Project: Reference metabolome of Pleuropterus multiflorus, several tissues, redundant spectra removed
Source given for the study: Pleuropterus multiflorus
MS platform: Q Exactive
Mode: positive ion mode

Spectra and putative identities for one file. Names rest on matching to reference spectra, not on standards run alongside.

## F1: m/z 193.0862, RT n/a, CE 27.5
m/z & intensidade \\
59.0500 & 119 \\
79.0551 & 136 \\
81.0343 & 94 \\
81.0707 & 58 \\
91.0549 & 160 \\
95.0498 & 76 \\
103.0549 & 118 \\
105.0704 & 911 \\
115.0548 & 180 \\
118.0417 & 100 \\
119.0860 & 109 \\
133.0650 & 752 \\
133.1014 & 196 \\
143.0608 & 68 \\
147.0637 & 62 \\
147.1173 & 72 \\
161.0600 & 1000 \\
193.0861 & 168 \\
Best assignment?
The ion is C11H13O3+.
Assigned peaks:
- 59.0500: C3H7O+
- 79.0551: C6H7+
- 81.0343: C5H5O+
- 81.0707: C6H9+
- 91.0549: C7H7+
- 95.0498: C6H7O+
- 103.0549: C8H7+
- 105.0704: C8H9+
- 115.0548: C9H7+
- 118.0417: C8H6O+•
- 119.0860: C9H11+
- 133.0650: C9H9O+
- 161.0600: C10H9O2+
- 193.0861: precursor

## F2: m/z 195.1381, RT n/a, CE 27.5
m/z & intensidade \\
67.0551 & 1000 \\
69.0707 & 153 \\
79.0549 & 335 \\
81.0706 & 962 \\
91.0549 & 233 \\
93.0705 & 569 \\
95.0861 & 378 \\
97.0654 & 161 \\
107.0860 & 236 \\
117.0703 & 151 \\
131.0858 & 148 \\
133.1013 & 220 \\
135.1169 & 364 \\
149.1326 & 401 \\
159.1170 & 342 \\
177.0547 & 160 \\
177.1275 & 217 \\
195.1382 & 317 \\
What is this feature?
The ion is C12H19O2+.
Assigned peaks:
- 67.0551: C5H7+
- 69.0707: C5H9+
- 79.0549: C6H7+
- 81.0706: C6H9+
- 91.0549: C7H7+
- 93.0705: C7H9+
- 95.0861: C7H11+
- 97.0654: C6H9O+
- 107.0860: C8H11+
- 117.0703: C9H9+
- 131.0858: C10H11+
- 133.1013: C10H13+
- 135.1169: C10H15+
- 149.1326: C11H17+
- 159.1170: C12H15+
- 177.1275: C12H17O+
- 195.1382: precursor

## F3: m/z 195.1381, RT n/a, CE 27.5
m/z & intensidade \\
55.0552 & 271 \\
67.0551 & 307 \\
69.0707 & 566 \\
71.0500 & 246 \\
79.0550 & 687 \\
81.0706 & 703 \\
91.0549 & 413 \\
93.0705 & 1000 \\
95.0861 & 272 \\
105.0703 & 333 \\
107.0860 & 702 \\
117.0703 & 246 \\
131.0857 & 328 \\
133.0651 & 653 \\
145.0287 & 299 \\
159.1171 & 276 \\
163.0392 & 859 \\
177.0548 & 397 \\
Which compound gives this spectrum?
The ion is C12H19O2+.
Assigned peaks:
- 55.0552: C4H7+
- 67.0551: C5H7+
- 69.0707: C5H9+
- 71.0500: C4H7O+
- 79.0550: C6H7+
- 81.0706: C6H9+
- 91.0549: C7H7+
- 93.0705: C7H9+
- 95.0861: C7H11+
- 105.0703: C8H9+
- 107.0860: C8H11+
- 117.0703: C9H9+
- 131.0857: C10H11+
- 133.0651: C9H9O+
- 159.1171: C12H15+

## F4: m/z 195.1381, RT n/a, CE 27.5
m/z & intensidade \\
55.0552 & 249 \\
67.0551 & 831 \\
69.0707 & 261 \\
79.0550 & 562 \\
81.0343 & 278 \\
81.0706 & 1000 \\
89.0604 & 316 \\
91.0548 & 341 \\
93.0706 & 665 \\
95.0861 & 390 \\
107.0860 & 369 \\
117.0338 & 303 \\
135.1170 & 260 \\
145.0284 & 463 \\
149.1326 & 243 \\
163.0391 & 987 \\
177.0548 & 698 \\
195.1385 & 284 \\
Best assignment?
The ion is C12H19O2+.
Assigned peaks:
- 55.0552: C4H7+
- 67.0551: C5H7+
- 69.0707: C5H9+
- 79.0550: C6H7+
- 81.0343: C5H5O+
- 81.0706: C6H9+
- 91.0548: C7H7+
- 93.0706: C7H9+
- 95.0861: C7H11+
- 107.0860: C8H11+
- 135.1170: C10H15+
- 149.1326: C11H17+
- 195.1385: precursor

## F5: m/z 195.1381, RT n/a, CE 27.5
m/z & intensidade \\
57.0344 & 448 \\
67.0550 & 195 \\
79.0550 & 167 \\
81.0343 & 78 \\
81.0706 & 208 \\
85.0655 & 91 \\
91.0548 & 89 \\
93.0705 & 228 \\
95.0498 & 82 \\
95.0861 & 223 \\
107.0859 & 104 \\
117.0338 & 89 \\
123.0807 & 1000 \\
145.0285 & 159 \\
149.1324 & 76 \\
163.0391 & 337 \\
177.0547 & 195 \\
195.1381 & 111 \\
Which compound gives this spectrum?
C12H19O2+; most likely C12H18O2 as [M+H]+. No structure assigned.
Assigned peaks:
- 57.0344: C3H5O+
- 67.0550: C5H7+
- 79.0550: C6H7+
- 81.0343: C5H5O+
- 81.0706: C6H9+
- 85.0655: C5H9O+
- 91.0548: C7H7+
- 93.0705: C7H9+
- 95.0498: C6H7O+
- 95.0861: C7H11+
- 107.0859: C8H11+
- 123.0807: C8H11O+
- 149.1324: C11H17+
- 195.1381: precursor

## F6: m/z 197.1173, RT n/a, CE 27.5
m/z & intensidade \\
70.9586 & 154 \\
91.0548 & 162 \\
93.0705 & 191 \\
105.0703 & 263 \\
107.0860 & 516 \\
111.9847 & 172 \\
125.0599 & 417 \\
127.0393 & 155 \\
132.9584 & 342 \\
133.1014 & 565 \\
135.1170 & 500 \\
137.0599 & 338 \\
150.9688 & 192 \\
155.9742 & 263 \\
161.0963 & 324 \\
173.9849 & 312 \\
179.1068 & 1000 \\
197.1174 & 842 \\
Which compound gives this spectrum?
Tentative: Loliolide (C11H16O3, [M+H]+), CC1(C)CC(O)CC2(C)OC(=O)C=C12, or a close isomer.
Assigned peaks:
- 91.0548: C7H7+
- 93.0705: C7H9+
- 105.0703: C8H9+
- 107.0860: C8H11+
- 133.1014: C10H13+
- 135.1170: C10H15+
- 137.0599: C8H9O2+
- 161.0963: C11H13O+
- 179.1068: C11H15O2+
- 197.1174: precursor

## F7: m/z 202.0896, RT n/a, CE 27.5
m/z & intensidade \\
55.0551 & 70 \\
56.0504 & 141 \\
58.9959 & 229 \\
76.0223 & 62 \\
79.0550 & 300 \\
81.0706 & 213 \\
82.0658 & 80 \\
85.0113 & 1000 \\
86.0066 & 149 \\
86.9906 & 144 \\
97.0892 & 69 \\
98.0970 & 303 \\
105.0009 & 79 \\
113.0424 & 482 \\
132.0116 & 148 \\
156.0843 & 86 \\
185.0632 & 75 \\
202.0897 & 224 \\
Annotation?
The ion is C9H16NO2S+.
Assigned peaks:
- 55.0551: C4H7+
- 56.0504: C3H6N+
- 58.9959: C2H3S+
- 76.0223: C2H6NS+
- 79.0550: C6H7+
- 81.0706: C6H9+
- 82.0658: C5H8N+
- 85.0113: C4H5S+
- 86.0066: C3H4NS+
- 86.9906: C3H3OS+
- 98.0970: C6H12N+
- 105.0009: C3H5O2S+
- 113.0424: C6H9S+
- 132.0116: C4H6NO2S+
- 156.0843: C8H14NS+
- 185.0632: C9H13O2S+
- 202.0897: precursor

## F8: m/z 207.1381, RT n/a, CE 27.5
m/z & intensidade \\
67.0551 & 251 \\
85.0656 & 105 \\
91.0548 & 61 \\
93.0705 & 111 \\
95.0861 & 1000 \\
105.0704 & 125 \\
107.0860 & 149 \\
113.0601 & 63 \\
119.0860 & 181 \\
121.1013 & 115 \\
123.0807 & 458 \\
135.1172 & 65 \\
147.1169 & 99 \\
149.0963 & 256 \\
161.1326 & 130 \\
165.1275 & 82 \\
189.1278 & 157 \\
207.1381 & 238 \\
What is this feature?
The ion is C13H19O2+.
Possible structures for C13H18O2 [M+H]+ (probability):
- 4-Oxo-b-ionone, CC(=O)C=CC1=C(C)C(=O)CCC1(C)C 0.08
- 3,5,5-trimethyl-4-[(E)-3-oxobut-1-enyl]cyclohex-2-en-1-one, CC(=O)C=CC1C(C)=CC(=O)CC1(C)C 0.05
- something else 0.87
Assigned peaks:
- 67.0551: C5H7+
- 85.0656: C5H9O+
- 91.0548: C7H7+
- 93.0705: C7H9+
- 95.0861: C7H11+
- 105.0704: C8H9+
- 107.0860: C8H11+
- 113.0601: C6H9O2+
- 119.0860: C9H11+
- 121.1013: C9H13+
- 123.0807: C8H11O+
- 135.1172: C10H15+
- 147.1169: C11H15+
- 149.0963: C10H13O+
- 161.1326: C12H17+
- 165.1275: C11H17O+
- 189.1278: C13H17O+
- 207.1381: precursor

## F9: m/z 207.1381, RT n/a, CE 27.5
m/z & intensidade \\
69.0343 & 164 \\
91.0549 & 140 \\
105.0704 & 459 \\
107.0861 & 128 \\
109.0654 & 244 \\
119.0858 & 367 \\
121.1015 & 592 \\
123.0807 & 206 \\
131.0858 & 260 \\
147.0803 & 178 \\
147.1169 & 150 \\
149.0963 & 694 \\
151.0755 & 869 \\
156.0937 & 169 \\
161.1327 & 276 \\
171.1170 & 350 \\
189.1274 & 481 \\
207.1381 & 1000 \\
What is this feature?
The ion is C13H19O2+.
Assigned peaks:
- 69.0343: C4H5O+
- 91.0549: C7H7+
- 105.0704: C8H9+
- 107.0861: C8H11+
- 109.0654: C7H9O+
- 119.0858: C9H11+
- 121.1015: C9H13+
- 123.0807: C8H11O+
- 131.0858: C10H11+
- 147.0803: C10H11O+
- 147.1169: C11H15+
- 149.0963: C10H13O+
- 151.0755: C9H11O2+
- 156.0937: C12H12+•
- 161.1327: C12H17+
- 171.1170: C13H15+
- 189.1274: C13H17O+
- 207.1381: precursor

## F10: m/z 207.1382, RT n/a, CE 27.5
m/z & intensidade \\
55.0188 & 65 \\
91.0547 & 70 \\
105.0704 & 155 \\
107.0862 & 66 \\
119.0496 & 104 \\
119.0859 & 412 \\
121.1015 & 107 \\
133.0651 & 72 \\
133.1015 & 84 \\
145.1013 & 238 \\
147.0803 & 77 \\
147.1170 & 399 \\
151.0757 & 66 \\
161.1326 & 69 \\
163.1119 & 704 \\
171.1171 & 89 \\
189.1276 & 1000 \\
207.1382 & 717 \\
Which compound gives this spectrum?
C13H19O2+; most likely C13H18O2 as [M+H]+. No structure assigned.
Possible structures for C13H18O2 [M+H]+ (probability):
- CC1=CCC2(O1)C(C)=CC(=O)CC2(C)C 0.05
- 4-Oxo-b-ionone, CC(=O)C=CC1=C(C)C(=O)CCC1(C)C 0.05
- 3,5,5-trimethyl-4-[(E)-3-oxobut-1-enyl]cyclohex-2-en-1-one, CC(=O)C=CC1C(C)=CC(=O)CC1(C)C 0.05
- C=C1C=CCC(C)(C)C1(O)C=CC(C)=O 0.03
- something else 0.82
Assigned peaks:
- 55.0188: C3H3O+
- 91.0547: C7H7+
- 105.0704: C8H9+
- 107.0862: C8H11+
- 119.0496: C8H7O+
- 119.0859: C9H11+
- 121.1015: C9H13+
- 133.0651: C9H9O+
- 133.1015: C10H13+
- 145.1013: C11H13+
- 147.0803: C10H11O+
- 147.1170: C11H15+
- 151.0757: C9H11O2+
- 161.1326: C12H17+
- 163.1119: C11H15O+
- 171.1171: C13H15+
- 189.1276: C13H17O+
- 207.1382: precursor

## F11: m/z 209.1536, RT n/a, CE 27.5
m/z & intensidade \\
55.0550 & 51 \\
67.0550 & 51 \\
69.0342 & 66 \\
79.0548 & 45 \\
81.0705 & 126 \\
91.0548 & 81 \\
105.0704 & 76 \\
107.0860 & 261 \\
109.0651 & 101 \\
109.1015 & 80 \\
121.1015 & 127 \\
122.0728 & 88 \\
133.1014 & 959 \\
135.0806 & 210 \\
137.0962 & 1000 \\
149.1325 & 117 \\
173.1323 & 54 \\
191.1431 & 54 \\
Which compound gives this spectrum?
The ion is C13H21O2+.
Possible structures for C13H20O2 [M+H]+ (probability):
- CC1=CC(=O)CC(C)(C)C1C=CC(C)O 0.35
- something else 0.65
Assigned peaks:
- 55.0550: C4H7+
- 67.0550: C5H7+
- 69.0342: C4H5O+
- 79.0548: C6H7+
- 81.0705: C6H9+
- 91.0548: C7H7+
- 105.0704: C8H9+
- 107.0860: C8H11+
- 109.0651: C7H9O+
- 109.1015: C8H13+
- 121.1015: C9H13+
- 133.1014: C10H13+
- 135.0806: C9H11O+
- 137.0962: C9H13O+
- 149.1325: C11H17+
- 173.1323: C13H17+
- 191.1431: C13H19O+

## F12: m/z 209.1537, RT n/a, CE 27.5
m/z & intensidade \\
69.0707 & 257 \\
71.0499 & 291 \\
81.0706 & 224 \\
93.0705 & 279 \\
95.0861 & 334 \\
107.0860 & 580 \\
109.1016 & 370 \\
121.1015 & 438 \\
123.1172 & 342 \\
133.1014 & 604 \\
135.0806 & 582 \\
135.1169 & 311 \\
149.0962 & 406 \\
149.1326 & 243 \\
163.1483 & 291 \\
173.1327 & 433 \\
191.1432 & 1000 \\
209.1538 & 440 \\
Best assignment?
The ion is C13H21O2+.
Assigned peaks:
- 69.0707: C5H9+
- 71.0499: C4H7O+
- 81.0706: C6H9+
- 93.0705: C7H9+
- 95.0861: C7H11+
- 107.0860: C8H11+
- 109.1016: C8H13+
- 121.1015: C9H13+
- 123.1172: C9H15+
- 133.1014: C10H13+
- 135.0806: C9H11O+
- 135.1169: C10H15+
- 149.0962: C10H13O+
- 149.1326: C11H17+
- 163.1483: C12H19+
- 173.1327: C13H17+
- 191.1432: C13H19O+
- 209.1538: precursor

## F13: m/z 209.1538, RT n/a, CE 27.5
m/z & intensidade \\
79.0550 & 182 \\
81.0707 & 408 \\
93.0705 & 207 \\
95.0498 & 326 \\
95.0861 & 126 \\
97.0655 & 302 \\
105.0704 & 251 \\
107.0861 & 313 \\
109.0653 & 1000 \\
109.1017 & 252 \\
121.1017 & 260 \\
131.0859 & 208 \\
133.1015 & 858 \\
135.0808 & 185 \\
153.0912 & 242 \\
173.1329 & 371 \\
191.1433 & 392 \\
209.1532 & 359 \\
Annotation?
The ion is C13H21O2+.
Assigned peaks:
- 79.0550: C6H7+
- 81.0707: C6H9+
- 93.0705: C7H9+
- 95.0498: C6H7O+
- 95.0861: C7H11+
- 97.0655: C6H9O+
- 105.0704: C8H9+
- 107.0861: C8H11+
- 109.0653: C7H9O+
- 109.1017: C8H13+
- 121.1017: C9H13+
- 131.0859: C10H11+
- 133.1015: C10H13+
- 135.0808: C9H11O+
- 153.0912: C9H13O2+
- 173.1329: C13H17+
- 191.1433: C13H19O+
- 209.1532: precursor

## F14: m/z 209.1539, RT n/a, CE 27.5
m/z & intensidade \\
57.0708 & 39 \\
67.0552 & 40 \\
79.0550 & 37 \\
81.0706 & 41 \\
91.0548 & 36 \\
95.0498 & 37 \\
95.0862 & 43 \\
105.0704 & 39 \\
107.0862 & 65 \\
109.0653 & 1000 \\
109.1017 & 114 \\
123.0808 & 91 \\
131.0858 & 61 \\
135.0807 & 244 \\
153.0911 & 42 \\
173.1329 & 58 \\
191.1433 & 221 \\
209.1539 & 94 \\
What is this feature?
C13H21O2+; most likely C13H20O2 as [M+H]+. No structure assigned.
Assigned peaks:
- 67.0552: C5H7+
- 81.0706: C6H9+
- 95.0862: C7H11+
- 107.0862: C8H11+
- 109.0653: C7H9O+
- 109.1017: C8H13+
- 123.0808: C8H11O+
- 131.0858: C10H11+
- 135.0807: C9H11O+
- 153.0911: C9H13O2+
- 173.1329: C13H17+
- 191.1433: C13H19O+
- 209.1539: precursor

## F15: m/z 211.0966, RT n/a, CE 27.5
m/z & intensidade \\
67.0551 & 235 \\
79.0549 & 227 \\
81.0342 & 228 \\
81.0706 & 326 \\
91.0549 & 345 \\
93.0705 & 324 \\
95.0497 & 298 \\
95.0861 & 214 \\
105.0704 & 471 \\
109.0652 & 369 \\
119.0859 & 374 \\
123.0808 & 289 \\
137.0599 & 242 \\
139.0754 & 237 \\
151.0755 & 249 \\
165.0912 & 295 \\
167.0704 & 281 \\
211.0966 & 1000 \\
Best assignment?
The ion is C11H15O4+.
Assigned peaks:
- 67.0551: C5H7+
- 79.0549: C6H7+
- 81.0342: C5H5O+
- 81.0706: C6H9+
- 91.0549: C7H7+
- 93.0705: C7H9+
- 95.0497: C6H7O+
- 95.0861: C7H11+
- 105.0704: C8H9+
- 109.0652: C7H9O+
- 119.0859: C9H11+
- 123.0808: C8H11O+
- 137.0599: C8H9O2+
- 139.0754: C8H11O2+
- 151.0755: C9H11O2+
- 165.0912: C10H13O2+
- 167.0704: C9H11O3+
- 211.0966: precursor

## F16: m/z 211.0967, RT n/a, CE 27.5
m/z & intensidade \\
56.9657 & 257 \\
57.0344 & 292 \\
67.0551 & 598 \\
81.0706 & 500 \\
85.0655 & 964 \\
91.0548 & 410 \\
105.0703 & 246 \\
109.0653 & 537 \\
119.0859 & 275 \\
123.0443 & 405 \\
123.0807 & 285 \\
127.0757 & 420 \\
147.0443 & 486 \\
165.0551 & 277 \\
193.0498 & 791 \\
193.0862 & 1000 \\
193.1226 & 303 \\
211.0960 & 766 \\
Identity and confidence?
C11H15O4+; most likely C11H14O4 as [M+H]+. No structure assigned.
Possible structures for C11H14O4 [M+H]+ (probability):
- 1-(2,4,6-trihydroxyphenyl)pentan-1-one, CCCCC(=O)c1c(O)cc(O)cc1O 0.10
- 2-methylbutanoyl phloroglucinol, CCC(C)C(=O)c1c(O)cc(O)cc1O 0.05
- something else 0.85
Assigned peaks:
- 57.0344: C3H5O+
- 67.0551: C5H7+
- 81.0706: C6H9+
- 85.0655: C5H9O+
- 91.0548: C7H7+
- 105.0703: C8H9+
- 109.0653: C7H9O+
- 119.0859: C9H11+
- 123.0443: C7H7O2+
- 123.0807: C8H11O+
- 127.0757: C7H11O2+
- 147.0443: C9H7O2+
- 165.0551: C9H9O3+
- 193.0862: C11H13O3+
- 211.0960: precursor

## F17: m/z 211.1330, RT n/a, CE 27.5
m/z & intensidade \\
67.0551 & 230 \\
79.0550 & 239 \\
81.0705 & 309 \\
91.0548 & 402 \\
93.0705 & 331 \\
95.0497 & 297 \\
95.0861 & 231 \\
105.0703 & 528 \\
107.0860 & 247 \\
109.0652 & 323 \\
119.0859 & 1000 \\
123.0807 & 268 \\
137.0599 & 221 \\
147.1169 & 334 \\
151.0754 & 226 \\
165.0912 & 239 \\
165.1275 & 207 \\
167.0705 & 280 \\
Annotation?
C12H19O3+; most likely C12H18O3 as [M+H]+. No structure assigned.
Assigned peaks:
- 67.0551: C5H7+
- 79.0550: C6H7+
- 81.0705: C6H9+
- 91.0548: C7H7+
- 93.0705: C7H9+
- 95.0497: C6H7O+
- 95.0861: C7H11+
- 105.0703: C8H9+
- 107.0860: C8H11+
- 109.0652: C7H9O+
- 119.0859: C9H11+
- 123.0807: C8H11O+
- 137.0599: C8H9O2+
- 147.1169: C11H15+
- 151.0754: C9H11O2+
- 165.0912: C10H13O2+
- 165.1275: C11H17O+
- 167.0705: C9H11O3+

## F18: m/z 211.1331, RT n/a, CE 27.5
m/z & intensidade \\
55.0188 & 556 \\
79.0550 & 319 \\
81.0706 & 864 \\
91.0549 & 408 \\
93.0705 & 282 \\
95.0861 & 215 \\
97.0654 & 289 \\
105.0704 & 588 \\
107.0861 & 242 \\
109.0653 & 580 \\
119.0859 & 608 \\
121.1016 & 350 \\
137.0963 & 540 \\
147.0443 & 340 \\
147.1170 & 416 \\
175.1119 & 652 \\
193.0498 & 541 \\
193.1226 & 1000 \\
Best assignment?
C12H19O3+; most likely C12H18O3 as [M+H]+. No structure assigned.
Assigned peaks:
- 55.0188: C3H3O+
- 79.0550: C6H7+
- 81.0706: C6H9+
- 91.0549: C7H7+
- 93.0705: C7H9+
- 95.0861: C7H11+
- 97.0654: C6H9O+
- 105.0704: C8H9+
- 107.0861: C8H11+
- 109.0653: C7H9O+
- 119.0859: C9H11+
- 121.1016: C9H13+
- 137.0963: C9H13O+
- 147.1170: C11H15+
- 175.1119: C12H15O+
- 193.1226: C12H17O2+

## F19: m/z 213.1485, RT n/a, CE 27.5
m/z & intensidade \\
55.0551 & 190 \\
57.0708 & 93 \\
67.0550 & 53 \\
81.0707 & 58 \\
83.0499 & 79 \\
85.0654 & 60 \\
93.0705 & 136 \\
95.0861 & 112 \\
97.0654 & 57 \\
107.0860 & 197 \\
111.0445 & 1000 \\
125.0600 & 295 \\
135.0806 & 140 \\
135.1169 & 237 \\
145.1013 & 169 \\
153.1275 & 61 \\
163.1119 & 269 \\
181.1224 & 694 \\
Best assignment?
C12H21O3+; most likely C12H20O3 as [M+H]+. No structure assigned.
Assigned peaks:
- 55.0551: C4H7+
- 57.0708: C4H9+
- 67.0550: C5H7+
- 81.0707: C6H9+
- 83.0499: C5H7O+
- 85.0654: C5H9O+
- 93.0705: C7H9+
- 95.0861: C7H11+
- 97.0654: C6H9O+
- 107.0860: C8H11+
- 111.0445: C6H7O2+
- 125.0600: C7H9O2+
- 135.0806: C9H11O+
- 135.1169: C10H15+
- 145.1013: C11H13+
- 153.1275: C10H17O+
- 163.1119: C11H15O+
- 181.1224: C11H17O2+

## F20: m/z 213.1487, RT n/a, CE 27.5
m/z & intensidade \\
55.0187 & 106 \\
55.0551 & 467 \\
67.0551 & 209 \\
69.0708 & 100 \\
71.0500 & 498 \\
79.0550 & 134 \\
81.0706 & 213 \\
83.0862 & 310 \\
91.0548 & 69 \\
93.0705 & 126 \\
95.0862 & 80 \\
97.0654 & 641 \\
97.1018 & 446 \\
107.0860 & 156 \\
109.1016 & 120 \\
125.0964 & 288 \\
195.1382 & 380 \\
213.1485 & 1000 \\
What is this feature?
The ion is C12H21O3+.
Assigned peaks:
- 55.0187: C3H3O+
- 55.0551: C4H7+
- 67.0551: C5H7+
- 69.0708: C5H9+
- 71.0500: C4H7O+
- 79.0550: C6H7+
- 81.0706: C6H9+
- 83.0862: C6H11+
- 91.0548: C7H7+
- 93.0705: C7H9+
- 95.0862: C7H11+
- 97.0654: C6H9O+
- 97.1018: C7H13+
- 107.0860: C8H11+
- 109.1016: C8H13+
- 125.0964: C8H13O+
- 195.1382: C12H19O2+
- 213.1485: precursor

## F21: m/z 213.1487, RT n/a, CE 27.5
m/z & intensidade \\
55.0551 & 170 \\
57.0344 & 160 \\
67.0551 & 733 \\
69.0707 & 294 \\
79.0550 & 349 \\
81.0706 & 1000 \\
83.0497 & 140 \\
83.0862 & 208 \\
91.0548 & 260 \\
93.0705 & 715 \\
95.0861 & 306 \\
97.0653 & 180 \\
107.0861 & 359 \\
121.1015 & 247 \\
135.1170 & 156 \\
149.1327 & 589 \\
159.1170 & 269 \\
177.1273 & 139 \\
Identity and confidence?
The ion is C12H21O3+.
Possible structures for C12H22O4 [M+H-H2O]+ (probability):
- Dodecanedioic acid, O=C(O)CCCCCCCCCCC(=O)O 0.13
- something else 0.87
Assigned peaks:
- 55.0551: C4H7+
- 57.0344: C3H5O+
- 67.0551: C5H7+
- 69.0707: C5H9+
- 79.0550: C6H7+
- 81.0706: C6H9+
- 83.0497: C5H7O+
- 83.0862: C6H11+
- 91.0548: C7H7+
- 93.0705: C7H9+
- 95.0861: C7H11+
- 97.0653: C6H9O+
- 107.0861: C8H11+
- 121.1015: C9H13+
- 135.1170: C10H15+
- 149.1327: C11H17+
- 159.1170: C12H15+
- 177.1273: C12H17O+

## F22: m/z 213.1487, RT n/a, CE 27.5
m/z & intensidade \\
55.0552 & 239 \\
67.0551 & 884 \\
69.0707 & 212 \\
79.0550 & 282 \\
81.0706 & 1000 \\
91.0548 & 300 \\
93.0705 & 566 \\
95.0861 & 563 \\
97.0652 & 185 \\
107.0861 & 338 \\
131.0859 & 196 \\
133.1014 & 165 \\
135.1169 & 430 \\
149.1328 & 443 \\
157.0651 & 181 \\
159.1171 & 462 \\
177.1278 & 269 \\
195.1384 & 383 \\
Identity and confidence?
The ion is C12H21O3+.
Possible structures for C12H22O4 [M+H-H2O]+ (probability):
- Dodecanedioic acid, O=C(O)CCCCCCCCCCC(=O)O 0.13
- something else 0.87
Assigned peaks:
- 55.0552: C4H7+
- 67.0551: C5H7+
- 69.0707: C5H9+
- 79.0550: C6H7+
- 81.0706: C6H9+
- 91.0548: C7H7+
- 93.0705: C7H9+
- 95.0861: C7H11+
- 97.0652: C6H9O+
- 107.0861: C8H11+
- 131.0859: C10H11+
- 133.1014: C10H13+
- 135.1169: C10H15+
- 149.1328: C11H17+
- 159.1171: C12H15+
- 177.1278: C12H17O+
- 195.1384: C12H19O2+

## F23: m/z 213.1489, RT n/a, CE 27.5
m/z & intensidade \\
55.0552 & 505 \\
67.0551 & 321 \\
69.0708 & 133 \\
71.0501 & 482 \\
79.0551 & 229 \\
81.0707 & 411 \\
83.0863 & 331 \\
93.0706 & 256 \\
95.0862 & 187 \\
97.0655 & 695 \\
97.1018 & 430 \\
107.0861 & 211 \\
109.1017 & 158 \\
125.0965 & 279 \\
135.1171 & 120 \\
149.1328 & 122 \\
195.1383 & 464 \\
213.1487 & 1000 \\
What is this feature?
The ion is C12H21O3+.
Assigned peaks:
- 55.0552: C4H7+
- 67.0551: C5H7+
- 69.0708: C5H9+
- 71.0501: C4H7O+
- 79.0551: C6H7+
- 81.0707: C6H9+
- 83.0863: C6H11+
- 93.0706: C7H9+
- 95.0862: C7H11+
- 97.0655: C6H9O+
- 97.1018: C7H13+
- 107.0861: C8H11+
- 109.1017: C8H13+
- 125.0965: C8H13O+
- 135.1171: C10H15+
- 149.1328: C11H17+
- 195.1383: C12H19O2+
- 213.1487: precursor

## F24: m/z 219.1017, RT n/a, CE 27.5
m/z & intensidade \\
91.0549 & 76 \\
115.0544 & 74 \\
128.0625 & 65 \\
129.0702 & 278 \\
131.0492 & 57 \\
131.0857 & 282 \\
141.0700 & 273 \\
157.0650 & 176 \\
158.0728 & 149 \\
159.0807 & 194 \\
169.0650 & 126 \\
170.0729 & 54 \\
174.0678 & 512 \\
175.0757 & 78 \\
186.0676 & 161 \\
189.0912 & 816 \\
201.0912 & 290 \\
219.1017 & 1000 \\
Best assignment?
The ion is C13H15O3+.
Assigned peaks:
- 91.0549: C7H7+
- 115.0544: C9H7+
- 129.0702: C10H9+
- 131.0492: C9H7O+
- 131.0857: C10H11+
- 141.0700: C11H9+
- 157.0650: C11H9O+
- 158.0728: C11H10O+•
- 159.0807: C11H11O+
- 169.0650: C12H9O+
- 174.0678: C11H10O2+•
- 175.0757: C11H11O2+
- 186.0676: C12H10O2+•
- 189.0912: C12H13O2+
- 201.0912: C13H13O2+
- 219.1017: precursor

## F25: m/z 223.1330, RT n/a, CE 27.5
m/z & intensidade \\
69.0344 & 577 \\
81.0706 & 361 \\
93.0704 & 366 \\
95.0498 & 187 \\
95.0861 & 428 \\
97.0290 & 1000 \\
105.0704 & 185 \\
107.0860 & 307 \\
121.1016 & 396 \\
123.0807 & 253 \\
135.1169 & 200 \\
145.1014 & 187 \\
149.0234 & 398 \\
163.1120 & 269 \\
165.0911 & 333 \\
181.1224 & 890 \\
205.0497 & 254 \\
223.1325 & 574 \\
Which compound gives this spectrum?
The ion is C13H19O3+.
Assigned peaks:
- 69.0344: C4H5O+
- 81.0706: C6H9+
- 93.0704: C7H9+
- 95.0498: C6H7O+
- 95.0861: C7H11+
- 97.0290: C5H5O2+
- 105.0704: C8H9+
- 107.0860: C8H11+
- 121.1016: C9H13+
- 123.0807: C8H11O+
- 135.1169: C10H15+
- 145.1014: C11H13+
- 163.1120: C11H15O+
- 165.0911: C10H13O2+
- 181.1224: C11H17O2+
- 223.1325: precursor

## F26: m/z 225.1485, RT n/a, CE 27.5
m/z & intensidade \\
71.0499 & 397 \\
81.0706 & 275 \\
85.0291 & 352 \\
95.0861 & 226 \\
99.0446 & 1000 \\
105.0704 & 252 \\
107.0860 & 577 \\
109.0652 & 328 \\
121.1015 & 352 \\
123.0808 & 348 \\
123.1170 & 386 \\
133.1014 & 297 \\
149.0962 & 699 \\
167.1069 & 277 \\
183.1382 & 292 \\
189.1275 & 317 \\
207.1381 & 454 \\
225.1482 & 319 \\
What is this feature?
C13H21O3+; most likely C13H20O3 as [M+H]+. No structure assigned.
Assigned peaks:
- 71.0499: C4H7O+
- 81.0706: C6H9+
- 85.0291: C4H5O2+
- 95.0861: C7H11+
- 99.0446: C5H7O2+
- 105.0704: C8H9+
- 107.0860: C8H11+
- 109.0652: C7H9O+
- 121.1015: C9H13+
- 123.0808: C8H11O+
- 123.1170: C9H15+
- 133.1014: C10H13+
- 149.0962: C10H13O+
- 167.1069: C10H15O2+
- 183.1382: C11H19O2+
- 189.1275: C13H17O+
- 207.1381: C13H19O2+
- 225.1482: precursor

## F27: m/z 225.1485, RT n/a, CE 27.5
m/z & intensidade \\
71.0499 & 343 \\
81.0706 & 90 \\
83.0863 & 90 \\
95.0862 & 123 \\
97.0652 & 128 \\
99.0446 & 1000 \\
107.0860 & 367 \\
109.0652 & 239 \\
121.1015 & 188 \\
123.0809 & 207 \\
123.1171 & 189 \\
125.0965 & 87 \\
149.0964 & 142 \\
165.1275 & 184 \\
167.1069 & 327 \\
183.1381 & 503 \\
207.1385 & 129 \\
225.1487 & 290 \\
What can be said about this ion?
The ion is C13H21O3+.
Assigned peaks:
- 71.0499: C4H7O+
- 81.0706: C6H9+
- 83.0863: C6H11+
- 95.0862: C7H11+
- 97.0652: C6H9O+
- 99.0446: C5H7O2+
- 107.0860: C8H11+
- 109.0652: C7H9O+
- 121.1015: C9H13+
- 123.0809: C8H11O+
- 123.1171: C9H15+
- 125.0965: C8H13O+
- 149.0964: C10H13O+
- 165.1275: C11H17O+
- 167.1069: C10H15O2+
- 183.1381: C11H19O2+
- 207.1385: C13H19O2+
- 225.1487: precursor

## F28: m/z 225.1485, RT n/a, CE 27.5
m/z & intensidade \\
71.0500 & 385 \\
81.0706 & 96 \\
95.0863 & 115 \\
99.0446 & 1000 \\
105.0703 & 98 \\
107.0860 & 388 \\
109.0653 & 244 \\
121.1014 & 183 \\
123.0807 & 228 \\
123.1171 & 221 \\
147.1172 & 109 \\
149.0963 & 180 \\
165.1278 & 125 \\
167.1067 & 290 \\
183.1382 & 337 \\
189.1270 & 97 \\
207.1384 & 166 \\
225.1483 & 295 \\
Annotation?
The ion is C13H21O3+.
Assigned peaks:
- 71.0500: C4H7O+
- 81.0706: C6H9+
- 95.0863: C7H11+
- 99.0446: C5H7O2+
- 105.0703: C8H9+
- 107.0860: C8H11+
- 109.0653: C7H9O+
- 121.1014: C9H13+
- 123.0807: C8H11O+
- 123.1171: C9H15+
- 147.1172: C11H15+
- 149.0963: C10H13O+
- 165.1278: C11H17O+
- 167.1067: C10H15O2+
- 183.1382: C11H19O2+
- 189.1270: C13H17O+
- 207.1384: C13H19O2+
- 225.1483: precursor

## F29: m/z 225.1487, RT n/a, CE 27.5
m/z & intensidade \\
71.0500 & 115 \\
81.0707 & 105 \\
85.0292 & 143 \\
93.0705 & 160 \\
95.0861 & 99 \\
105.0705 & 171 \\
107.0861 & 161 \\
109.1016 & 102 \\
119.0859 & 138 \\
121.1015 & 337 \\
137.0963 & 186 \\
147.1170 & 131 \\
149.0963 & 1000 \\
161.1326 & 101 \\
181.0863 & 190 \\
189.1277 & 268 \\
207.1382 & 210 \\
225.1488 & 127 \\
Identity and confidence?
C13H21O3+; most likely C13H20O3 as [M+H]+. No structure assigned.
Assigned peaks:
- 71.0500: C4H7O+
- 81.0707: C6H9+
- 85.0292: C4H5O2+
- 93.0705: C7H9+
- 95.0861: C7H11+
- 105.0705: C8H9+
- 107.0861: C8H11+
- 109.1016: C8H13+
- 119.0859: C9H11+
- 121.1015: C9H13+
- 137.0963: C9H13O+
- 147.1170: C11H15+
- 149.0963: C10H13O+
- 161.1326: C12H17+
- 181.0863: C10H13O3+
- 189.1277: C13H17O+
- 207.1382: C13H19O2+
- 225.1488: precursor
